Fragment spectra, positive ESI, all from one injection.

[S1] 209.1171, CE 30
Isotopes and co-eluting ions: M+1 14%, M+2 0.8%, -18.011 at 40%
    58.0450 1
    89.9838 2
    92.1028 7
    107.0495 9 (C7H7O+)
    116.1424 2
    121.0284 2
    135.0804 100 (C9H11O+ loss of C3H6O2)
    149.0233 52
    167.0338 2
    209.1163 15 (C12H17O3+ precursor)
Result: Composition C12H17O3+; not identified further. Possibly formed in the source. Eluted at 2.4 min.

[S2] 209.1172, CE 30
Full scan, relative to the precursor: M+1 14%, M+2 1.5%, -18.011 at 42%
    57.0344 2
    60.0377 2
    92.1024 7
    107.0494 7 (C7H7O+)
    135.0804 100 (C9H11O+ loss of C3H6O2)
    149.0233 53
    167.0552 3
    173.1305 2
    209.1164 20 (C12H17O3+ precursor)
Result: Composition C12H17O3+; not identified further. Possibly formed in the source. Eluted at 2.2 min.

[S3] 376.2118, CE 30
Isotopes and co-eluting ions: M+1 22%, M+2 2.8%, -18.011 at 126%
    61.0148 4
    92.1044 8
    130.1724 5
    135.0802 66 (C9H11O+)
    160.1320 5
    161.0959 9 (C11H13O+)
    173.0955 6
    191.1064 100 (C12H15O2+)
    209.1171 75 (C12H17O3+)
    265.2487 7
    376.2084 7
Result: Composition C21H30NO5+; not identified further. Eluted at 2.3 min.

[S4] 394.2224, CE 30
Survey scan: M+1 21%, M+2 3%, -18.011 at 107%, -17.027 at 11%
    92.1031 4
    135.0804 38 (C9H11O+)
    142.9530 3
    166.8769 2
    209.0969 4 (C15H13O+)
    209.1171 100 (C12H17O3+ (*C(C)(C)c1ccc(OCC(O)CO)cc1))
    245.7553 3
    251.1909 3
Result: Best structure, with high confidence: Bisphenol A bis(2,3-dihydroxypropyl) ether, CC(C)(c1ccc(OCC(O)CO)cc1)c1ccc(OCC(O)CO)cc1 (C21H28O6, [M+NH4]+). Eluted at 2.3 min.
Possible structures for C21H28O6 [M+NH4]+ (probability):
- Bisphenol A bis(2,3-dihydroxypropyl) ether, CC(C)(c1ccc(OCC(O)CO)cc1)c1ccc(OCC(O)CO)cc1 (93%)
- something else (7%)

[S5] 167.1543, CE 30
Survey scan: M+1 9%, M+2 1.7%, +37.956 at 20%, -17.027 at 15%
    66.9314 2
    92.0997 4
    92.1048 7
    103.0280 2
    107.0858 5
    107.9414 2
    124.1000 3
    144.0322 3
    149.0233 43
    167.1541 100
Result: No confident match or formula. Eluted at 2.3 min.

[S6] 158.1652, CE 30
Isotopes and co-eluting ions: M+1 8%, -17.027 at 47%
    58.0660 17 (C3H8N+)
    70.0659 56 (C4H8N+ loss of C4H12N2)
    72.0815 89 (C4H10N+ loss of C4H10N2)
    82.0908 6
    84.0814 77 (C5H10N+ loss of C3H10N2)
    89.1078 100 (C4H13N2+ loss of C4H7N)
    98.0594 6
    98.0968 24 (C6H12N+ loss of C2H8N2)
    98.9760 16
    115.1230 17 (C6H15N2+ loss of C2H5N)
    116.9723 40
    116.9859 13
    125.9852 10
    136.0172 8
    143.9949 7
    147.8825 7
    148.9629 7
    152.9689 15
    158.1654 12 (C8H20N3+ precursor)
Result: Ion C8H20N3+, likely [M+H]+ of C8H19N3; structure open. Eluted at 2.3 min.
Possible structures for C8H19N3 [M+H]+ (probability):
- N'-[3-(aziridin-1-yl)propyl]propane-1,3-diamine, NCCCNCCCN1CC1 (20%)
- NCC=CCNCCCCN (in silico) (12%)
- something else (68%)

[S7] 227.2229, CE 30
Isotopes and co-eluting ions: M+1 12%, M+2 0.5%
    58.0659 6 (C3H8N+)
    70.0657 2
    72.0817 3
    81.0707 2
    82.0657 17 (C5H8N+)
    84.0814 100 (C5H10N+)
    86.0970 4 (C5H12N+)
    92.1033 4
    96.0812 15 (C6H10N+)
    98.0968 4
    110.0967 3
    127.1231 65 (C7H15N2+)
    129.1386 2
    139.1229 39 (C8H15N2+ loss of C4H12N2)
    141.1390 8 (C8H17N2+ loss of C4H10N2)
    143.1542 30 (C8H19N2+ loss of C4H8N2)
    143.8512 2
    144.0327 4
    149.0227 3
    153.1387 6 (C9H17N2+ loss of C3H10N2)
    173.1158 2
    198.1967 4
    201.9523 2
    227.2227 36 (C12H27N4+ precursor)
Result: Ion C12H27N4+, likely [M+H]+ of C12H26N4; structure open. Eluted at 2.3 min.
Possible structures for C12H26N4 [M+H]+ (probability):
- 1,5,9,13-tetrazacyclohexadec-13-ene, C1=NCCCNCCCNCCCNCC1 (28%)
- 2-[4-(1,3-diazinan-2-yl)butyl]-1,3-diazinane, C1CNC(CCCCC2NCCCN2)NC1 (6%)
- 1,4,8,11-tetrazabicyclo[6.6.2]hexadecane, C1CNCCN2CCCNCCN(C1)CC2 (5%)
- 1-[4-(1,3-diazinan-2-yl)butyl]-1,3-diazinane, C1CNC(CCCCN2CCCNC2)NC1 (3%)
- something else (58%)

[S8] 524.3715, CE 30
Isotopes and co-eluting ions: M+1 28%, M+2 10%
    59.0611 14
    66.0808 9
    86.0969 13 (C5H12N+)
    92.1000 14
    92.1054 20
    104.1074 79 (C5H14NO+)
    184.0732 100 (C5H15NO4P+)
    260.3029 12
    460.9071 9
    509.9844 9
    524.3710 16 (C26H55NO7P+ precursor)
Result: lysophosphatidylcholine; LPC 18:0; C26H54NO7P; [M+H]+. Eluted at 2.2 min.

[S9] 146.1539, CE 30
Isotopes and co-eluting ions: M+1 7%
    58.0660 23 (C3H8N+ loss of C5H12O)
    62.0610 2 (C2H8NO+ loss of C6H12)
    72.0815 24 (C4H10N+ loss of C4H10O)
    86.0970 43 (C5H12N+ loss of C3H8O)
    90.9814 2
    92.1008 4
    100.1125 28 (C6H14N+ loss of C2H6O)
    104.1074 48 (C5H14NO+ loss of C3H6)
    112.1122 7 (C7H14N+ loss of CH6O)
    128.1070 4
    128.1439 2 (C8H18N+ loss of H2O)
    129.1387 5
    146.1539 100 (C8H20NO+ precursor)
Result: Ion C8H20NO+, likely [M+H]+ of C8H19NO; structure open. Eluted at 2.3 min.

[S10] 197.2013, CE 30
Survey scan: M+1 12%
    50.0394 2
    57.0339 2
    64.9637 2
    71.0864 14 (C5H11+)
    83.0862 3 (C6H11+)
    87.9778 2
    92.1014 6
    97.9125 2
    98.0969 9 (C6H12N+ loss of C6H13N)
    100.1126 15 (C6H14N+ loss of C6H11N)
    125.9843 3
    127.1230 9 (C7H15N2+ loss of C5H10)
    128.0008 6
    197.2012 100 (C12H25N2+ precursor)
Result: Composition C12H25N2+; not identified further. Eluted at 2.4 min.

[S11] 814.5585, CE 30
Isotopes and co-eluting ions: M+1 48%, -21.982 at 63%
    86.0969 9 (C5H12N+)
    92.1029 14
    98.0395 7
    184.0731 100 (C5H15NO4P+)
    228.0979 8
Result: Composition C44H81NO10P+; not identified further. Eluted at 2.2 min.
Possible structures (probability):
- p-isopgf2-pc, CCCCCCCCCCCCCCCC(=O)OCC(COP(=O)([O-])OCC[N+](C)(C)C)OC(=O)CCCC=CCC1C(O)CC(O)C1C=CC(O)CCCCC as [M+H-H2O]+ (25%)
- CCC=CCC(O)C=CC1C2CC(OO2)C1CC=CCCCC(=O)OC(COCCCCCCCCCCCCCCCC)COP(=O)([O-])OCC[N+](C)(C)C as [M+H]+ (4%)
- CCCCCCCCCCCCCCC=COCC(COP(=O)([O-])OCC[N+](C)(C)C)OC(=O)CCCC=CCC1C(O)CC(=O)C1C=CC(O)CCCCC as [M+H]+ (4%)
- something else (67%)

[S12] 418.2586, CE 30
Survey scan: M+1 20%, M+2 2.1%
    59.0612 5
    84.9029 5
    92.8687 5
    117.0548 15 (C5H9O3+)
    135.0803 48 (C9H11O+)
    161.0956 6
    173.0964 9 (C12H13O+)
    191.1065 100 (C12H15O2+)
    209.1171 47 (C12H17O3+)
    343.8656 6
Result: Ion C24H36NO5+, likely [M+NH4]+ of C24H32O5; structure open. Likely class: Benzene and substituted derivatives. Eluted at 2.3 min.
Possible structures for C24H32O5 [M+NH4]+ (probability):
- CCCOCC(O)COc1ccc(C(C)(C)c2ccc(OCC3CO3)cc2)cc1 (27%)
- CC(C)OCC(O)COc1ccc(C(C)(C)c2ccc(OCC3CO3)cc2)cc1 (in silico) (16%)
- something else (57%)

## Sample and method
Sample origin: Homo sapiens
Mass spectrometer: Thermo Q Exactive Orbitrap
Extract: MeOH:MeCN:H2O (5:3:2)
Method: lipidomics, positive mode
Material: cultured CD34+-derived reticulocytes
Title: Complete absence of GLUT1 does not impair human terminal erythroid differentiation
